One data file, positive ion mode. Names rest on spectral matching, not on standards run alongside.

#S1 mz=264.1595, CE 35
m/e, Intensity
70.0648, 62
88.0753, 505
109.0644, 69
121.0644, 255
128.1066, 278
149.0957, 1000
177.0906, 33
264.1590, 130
Composition C15H22NO3+; not identified further. tR 391 s.
Annotated peaks: 70.0648 C4H8N+ | 88.0753 C4H10NO+ | 109.0644 C7H9O+ | 121.0644 C8H9O+ | 128.1066 C7H14NO+ | 149.0957 C10H13O+ | 264.1590 C15H22NO3+ (precursor)

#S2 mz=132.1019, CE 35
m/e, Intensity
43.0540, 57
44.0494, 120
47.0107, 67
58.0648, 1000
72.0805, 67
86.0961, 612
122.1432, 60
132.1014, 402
Ion C6H14NO2+, likely [M+H]+ of C6H13NO2; structure open. tR 386 s.
Annotated peaks: 43.0540 C3H7+ (loss of C3H7NO2) | 44.0494 C2H6N+ (loss of C4H8O2) | 58.0648 C3H8N+ (loss of C3H6O2) | 72.0805 C4H10N+ (loss of C2H4O2) | 86.0961 C5H12N+ (loss of CH2O2) | 132.1014 C6H14NO2+ (precursor)
Chance of each structure: carboxymethyl-ethyl-dimethylazanium, CC[N+](C)(C)CC(=O)O as [M]+: 0.07 | N,N-Diethylglycine, CCN(CC)CC(=O)O as [M+H]+: 0.06 | none of these: 0.87

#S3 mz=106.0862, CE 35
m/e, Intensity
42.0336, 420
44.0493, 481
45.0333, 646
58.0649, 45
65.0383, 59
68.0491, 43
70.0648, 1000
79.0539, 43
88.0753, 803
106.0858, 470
[M+H]+ of Diethanolamine (C4H11NO2); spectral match. OCCNCCO. tR 390 s.
Annotated peaks: 42.0336 C2H4N+ (loss of C2H8O2) | 44.0493 C2H6N+ (loss of C2H6O2) | 45.0333 C2H5O+ (loss of C2H7NO) | 70.0648 C4H8N+ (loss of 2 H2O) | 88.0753 C4H10NO+ (loss of H2O) | 106.0858 C4H12NO2+ (precursor)

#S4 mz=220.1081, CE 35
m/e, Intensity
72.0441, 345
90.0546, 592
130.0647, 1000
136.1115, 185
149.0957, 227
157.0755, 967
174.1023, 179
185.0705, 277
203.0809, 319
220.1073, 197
Ion C11H14N3O2+, likely [M+H]+ of C11H13N3O2; structure open. tR 388 s.
Annotated peaks: 72.0441 C3H6NO+ | 90.0546 C3H8NO2+ | 130.0647 C9H8N+ (loss of C2H6N2O2) | 136.1115 C9H14N+ (loss of C2N2O2) | 149.0957 C10H13O+ (loss of CHN3O) | 157.0755 C10H9N2+ (loss of CH5NO2) | 174.1023 C10H12N3+ (loss of CH2O2) | 185.0705 C11H9N2O+ (loss of H2O + NH3) | 203.0809 C11H11N2O2+ (loss of NH3) | 220.1073 C11H14N3O2+ (precursor)

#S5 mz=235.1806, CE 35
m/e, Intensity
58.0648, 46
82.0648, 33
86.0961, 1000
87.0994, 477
Ion C14H23N2O+, likely [M+H]+ of C14H22N2O; structure open. tR 388 s.
Annotated peaks: 58.0648 C3H8N+ | 86.0961 C5H12N+

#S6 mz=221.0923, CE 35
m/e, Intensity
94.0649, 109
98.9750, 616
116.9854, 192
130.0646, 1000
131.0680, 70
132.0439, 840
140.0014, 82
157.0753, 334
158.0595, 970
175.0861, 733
Ion C11H13N2O3+, likely [M+H]+ of C11H12N2O3; structure open. tR 387 s.
Annotated peaks: 94.0649 C6H8N+ | 130.0646 C9H8N+ (loss of C2H5NO3) | 132.0439 C8H6NO+ (loss of C3H7NO2) | 157.0753 C10H9N2+ (loss of CH2O2 + H2O) | 158.0595 C10H8NO+ (loss of CH5NO2) | 175.0861 C10H11N2O+ (loss of CH2O2)
Chance of each structure for C11H12N2O3 [M+H]+: Oxindolylalanine, NC(CC1C(=O)Nc2ccccc21)C(=O)O: 0.48 | O=C(O)C1CC2c3ccccc3NOC2N1: 0.08 | O=C(O)C1CC2(O)c3ccccc3NC2N1: 0.03 | none of these: 0.41

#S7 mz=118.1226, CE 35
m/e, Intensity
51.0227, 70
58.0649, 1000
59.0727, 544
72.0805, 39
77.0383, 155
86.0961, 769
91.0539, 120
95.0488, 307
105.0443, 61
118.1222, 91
Composition C6H16NO+; not identified further. tR 390 s.
Annotated peaks: 58.0649 C3H8N+ (loss of C3H8O) | 86.0961 C5H12N+ (loss of CH4O) | 118.1222 C6H16NO+ (precursor)
Chance of each structure for C6H15NO [M+H]+: N,N-diethylethanamine oxide, CC[N+]([O-])(CC)CC: 0.10 | none of these: 0.90

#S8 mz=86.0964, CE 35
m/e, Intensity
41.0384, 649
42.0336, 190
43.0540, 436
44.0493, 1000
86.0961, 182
Composition C5H12N+; not identified further. tR 396 s.
Annotated peaks: 41.0384 C3H5+ (loss of C2H7N) | 42.0336 C2H4N+ (loss of C3H8) | 43.0540 C3H7+ (loss of C2H5N) | 44.0493 C2H6N+ (loss of C3H6) | 86.0961 C5H12N+ (precursor)

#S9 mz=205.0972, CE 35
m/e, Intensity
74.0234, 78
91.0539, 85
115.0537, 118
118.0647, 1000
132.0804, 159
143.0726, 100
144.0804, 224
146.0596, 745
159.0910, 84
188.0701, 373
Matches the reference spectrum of Tryptophan. Formula C11H12N2O2, ion [M+H]+, structure C(N)(Cc1c[nH]c2ccccc12)C(=O)O. A positional isomer or stereoisomer could give the same spectrum. tR 395 s.
Annotated peaks: 74.0234 C2H4NO2+ | 91.0539 C7H7+ | 115.0537 C9H7+ (loss of C2H6N2O2) | 118.0647 C8H8N+ (piece *c1c[nH]c2ccccc12) | 132.0804 C9H10N+ (piece *Cc1c[nH]c2ccccc12) | 143.0726 C10H9N+• | 144.0804 C10H10N+ (loss of CH3NO2) | 146.0596 C9H8NO+ (loss of C2H5NO) | 159.0910 C10H11N2+ tryptophan immonium | 188.0701 C11H10NO2+ (loss of NH3)

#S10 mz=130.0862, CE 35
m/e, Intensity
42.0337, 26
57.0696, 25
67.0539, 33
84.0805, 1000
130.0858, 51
Ion C6H12NO2+, likely [M+H]+ of C6H11NO2; structure open. Likely class: Carboxylic acids and derivatives. tR 392 s.
Annotated peaks: 84.0805 C5H10N+ (loss of CH2O2) | 130.0858 C6H12NO2+ (precursor)
Chance of each structure for C6H11NO2 [M+H]+: Pipecolic acid, O=C(O)C1CCCCN1: 0.18 | cycloleucine, NC1(C(=O)O)CCCC1: 0.04 | N-Methyl-L-proline, CN1CCCC1C(=O)O: 0.04 | none of these: 0.74

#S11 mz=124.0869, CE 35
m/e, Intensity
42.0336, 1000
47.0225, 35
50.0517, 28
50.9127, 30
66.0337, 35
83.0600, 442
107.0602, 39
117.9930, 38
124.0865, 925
Composition C6H10N3+; not identified further. tR 386 s.
Annotated peaks: 42.0336 C2H4N+ (loss of C4H6N2) | 83.0600 C4H7N2+ (loss of C2H3N) | 124.0865 C6H10N3+ (precursor)

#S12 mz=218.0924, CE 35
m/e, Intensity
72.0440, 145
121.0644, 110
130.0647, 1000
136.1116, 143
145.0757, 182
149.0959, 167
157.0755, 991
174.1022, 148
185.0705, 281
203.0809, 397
Ion formula probably C11H12N3O2+. tR 393 s.
Annotated peaks: 72.0440 C3H6NO+ | 121.0644 C8H9O+ (loss of C3H3N3O) | 130.0647 C9H8N+ (loss of C2H4N2O2) | 145.0757 C9H9N2+ (loss of C2H3NO2) | 157.0755 C10H9N2+ (loss of CH3NO2) | 174.1022 C10H12N3+ (loss of CO2)

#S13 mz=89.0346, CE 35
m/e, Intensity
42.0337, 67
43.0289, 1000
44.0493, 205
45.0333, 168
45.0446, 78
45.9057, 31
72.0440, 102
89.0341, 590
Ion C2H5N2O2+, likely [M+H]+ of C2H4N2O2; structure open. tR 387 s.

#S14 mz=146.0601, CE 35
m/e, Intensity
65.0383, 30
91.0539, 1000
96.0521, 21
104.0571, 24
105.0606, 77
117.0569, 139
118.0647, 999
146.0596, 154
Composition C9H8NO+; not identified further. Possibly formed in the source. tR 390 s.
Annotated peaks: 91.0539 C7H7+ (loss of C2HNO) | 117.0569 C8H7N+• | 118.0647 C8H8N+ (loss of CO) | 146.0596 C9H8NO+ (precursor)

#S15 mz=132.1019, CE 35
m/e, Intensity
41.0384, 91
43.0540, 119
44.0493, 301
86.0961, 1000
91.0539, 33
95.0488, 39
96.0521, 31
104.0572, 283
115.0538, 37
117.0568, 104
Ion C6H14NO2+, likely [M+H]+ of C6H13NO2; structure open. Likely class: Carboxylic acids and derivatives. tR 391 s.
Annotated peaks: 41.0384 C3H5+ (loss of C3H9NO2) | 43.0540 C3H7+ (loss of C3H7NO2) | 44.0493 C2H6N+ (loss of C4H8O2) | 86.0961 C5H12N+ (loss of CH2O2)
Chance of each structure for C6H13NO2 [M+H]+: Leucine, CC(C)CC(N)C(=O)O: 0.42 | Isoleucine, CCC(C)C(N)C(=O)O: 0.09 | none of these: 0.49

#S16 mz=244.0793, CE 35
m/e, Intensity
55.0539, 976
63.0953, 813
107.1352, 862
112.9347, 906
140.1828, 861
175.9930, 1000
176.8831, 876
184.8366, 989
No annotation. tR 387 s.

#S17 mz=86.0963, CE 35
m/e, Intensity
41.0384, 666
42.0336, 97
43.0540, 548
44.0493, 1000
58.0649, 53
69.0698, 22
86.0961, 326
Composition C5H12N+; not identified further. Possibly formed in the source. tR 392 s.
Annotated peaks: 41.0384 C3H5+ (loss of C2H7N) | 42.0336 C2H4N+ (loss of C3H8) | 43.0540 C3H7+ (loss of C2H5N) | 44.0493 C2H6N+ (loss of C3H6) | 58.0649 C3H8N+ (loss of C2H4) | 86.0961 C5H12N+ (precursor)

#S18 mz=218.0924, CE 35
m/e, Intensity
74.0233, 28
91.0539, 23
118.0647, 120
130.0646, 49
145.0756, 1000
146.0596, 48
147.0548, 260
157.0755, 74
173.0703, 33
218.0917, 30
Ion C11H12N3O2+, likely [M+H]+ of C11H11N3O2; structure open. tR 391 s.
Annotated peaks: 118.0647 C8H8N+ | 130.0646 C9H8N+ (loss of C2H4N2O2) | 145.0756 C9H9N2+ (loss of C2H3NO2) | 146.0596 C9H8NO+ (loss of C2H4N2O) | 147.0548 C8H7N2O+ (loss of C3H5NO) | 157.0755 C10H9N2+ (loss of CH3NO2) | 218.0917 C11H12N3O2+ (precursor)

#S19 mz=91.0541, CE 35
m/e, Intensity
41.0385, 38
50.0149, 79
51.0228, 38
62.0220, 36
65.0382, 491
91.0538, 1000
No annotation. tR 392 s.

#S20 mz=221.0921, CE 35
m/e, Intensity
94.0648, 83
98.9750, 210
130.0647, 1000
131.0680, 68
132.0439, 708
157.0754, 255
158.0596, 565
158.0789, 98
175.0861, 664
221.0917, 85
Ion C11H13N2O3+, likely [M+H]+ of C11H12N2O3; structure open. tR 391 s.
Annotated peaks: 94.0648 C6H8N+ | 130.0647 C9H8N+ (loss of C2H5NO3) | 132.0439 C8H6NO+ (loss of C3H7NO2) | 157.0754 C10H9N2+ (loss of CH2O2 + H2O) | 158.0596 C10H8NO+ (loss of CH5NO2) | 175.0861 C10H11N2O+ (loss of CH2O2) | 221.0917 C11H13N2O3+ (precursor)
Chance of each structure for C11H12N2O3 [M+H]+: Oxindolylalanine, NC(CC1C(=O)Nc2ccccc21)C(=O)O: 0.48 | O=C(O)C1CC2c3ccccc3NOC2N1: 0.08 | O=C(O)C1CC2(O)c3ccccc3NC2N1: 0.03 | none of these: 0.41

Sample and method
Organism or sample type: Homo sapiens
Acquired on: Thermo Orbitrap Fusion Lumos Tribrid
Treatment: CD19 CAR T cell therapy
Method: HILIC positive
Time: day 28 after CAR T infusion
Material: bone marrow serum
Clinical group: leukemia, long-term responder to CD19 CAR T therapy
Sample: outcome: Long-term responders
Study: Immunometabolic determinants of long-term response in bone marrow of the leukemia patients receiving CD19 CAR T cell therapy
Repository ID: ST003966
